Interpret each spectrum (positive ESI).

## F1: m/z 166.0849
91.0515 | 2; 103.0529 | 6 C8H7+ (loss of CH5NO2); 120.0800 | 100 C8H10N+ phenylalanine immonium; 121.0833 | 14; 131.0485 | 6 C9H7O+ (loss of H2O + NH3); 149.0589 | 7 C9H9O2+ (loss of NH3); 166.0862 | 55 precursor
Best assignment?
Phenylalanine, NC(Cc1ccccc1)C(=O)O; C9H11NO2, [M+H]+. No standard was run. Class: Carboxylic acids and derivatives. Elutes at 47 s.
Structure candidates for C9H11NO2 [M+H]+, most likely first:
  Phenylalanine, NC(Cc1ccccc1)C(=O)O (0.91)
  something else (0.09)

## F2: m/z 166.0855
85.1019 | 4; 103.0555 | 7 C8H7+ (loss of CH5NO2); 120.0805 | 100 C8H10N+ (loss of CH2O2); 121.0808 | 9; 130.9748 | 4; 141.9736 | 4; 143.0939 | 5; 148.9721 | 4; 149.0617 | 11; 166.0856 | 85 precursor
What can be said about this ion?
Likely formula C9H11NO2 ([M+H]+, ion C9H12NO2+). Elutes at 48 s.
Structure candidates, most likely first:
  Cinnamic acid, O=C(O)C=Cc1ccccc1 as [M+NH4]+ (0.08)
  Phenylalanine, NC(Cc1ccccc1)C(=O)O as [M+H]+ (0.04)
  something else (0.88)

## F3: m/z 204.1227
86.0973 | 34 C5H12N+; 97.1006 | 13 C7H13+; 102.0576 | 17; 113.0383 | 12; 158.1173 | 100 C8H16NO2+ (loss of CH2O2); 159.1194 | 21; 162.0049 | 19; 183.0794 | 14; 185.0239 | 13; 204.1253 | 44
Identity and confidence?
Composition C9H18NO4+; not identified further. Class: Carboxylic acids and derivatives. Elutes at 162 s.

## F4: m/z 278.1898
91.0526 | 4; 105.0698 | 5 C8H9+; 117.0700 | 4 C9H9+; 178.0756 | 4; 191.0836 | 10 C15H11+ (loss of C5H13N); 204.0913 | 4; 205.0996 | 6 C16H13+ (loss of C4H11N); 218.1088 | 5; 233.1312 | 13 C18H17+ (loss of C2H7N); 278.1905 | 100 precursor
Annotation?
Composition C20H24N+; not identified further. Elutes at 251 s.

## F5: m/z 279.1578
87.0459 | 6; 121.0296 | 12 C7H5O2+; 149.0223 | 100 C8H5O3+; 150.0243 | 23; 167.0339 | 11 C8H7O4+; 204.9970 | 7; 205.0873 | 12 C12H13O3+ (loss of C4H10O); 221.2638 | 7; 223.0995 | 10; 279.1587 | 7 precursor
Identity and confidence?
Likely formula C16H22O4 ([M+H]+, ion C16H23O4+). Elutes at 387 s.
Structure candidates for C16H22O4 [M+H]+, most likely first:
  Diisobutyl phthalate, CC(C)COC(=O)c1ccccc1C(=O)OCC(C)C (0.09)
  Dibutyl phthalate, CCCCOC(=O)c1ccccc1C(=O)OCCCC (0.05)
  something else (0.86)

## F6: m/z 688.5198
89.0591 | 6 C4H9O2+; 133.0862 | 14 C6H13O3+; 170.2115 | 4; 177.1107 | 5 C8H17O4+; 257.2455 | 6 C16H33O2+; 301.2719 | 5 C18H37O3+; 503.3016 | 4 C22H47O12+; 671.4990 | 11 C34H71O12+ (loss of NH3); 672.4945 | 4 C33H70NO12+ (loss of CH4); 688.5204 | 100 precursor
What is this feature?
Composition C34H74NO12+; not identified further. Class: Organooxygen compounds. Elutes at 408 s.

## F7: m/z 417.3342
119.0859 | 47 C9H11+; 123.1166 | 30 C9H15+; 159.1193 | 38; 353.3178 | 86 C26H41+ (loss of CH2O2 + H2O); 354.3212 | 27; 355.3370 | 30 C26H43+ (loss of CH2O3); 363.3010 | 29 C27H39+ (loss of 3 H2O); 381.3179 | 42 C27H41O+ (loss of 2 H2O); 399.3262 | 100 C27H43O2+ (loss of H2O); 400.3296 | 37
Best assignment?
Tentative composition C27H45O3+. Elutes at 493 s.

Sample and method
Species: Homo sapiens
Acquired on: maXis
Treatment: personal products before study
Method: C18 positive ESI, maXis Q-TOF
Clinical group: healthy
Material: skin swab, Foot
Time: week 0
Data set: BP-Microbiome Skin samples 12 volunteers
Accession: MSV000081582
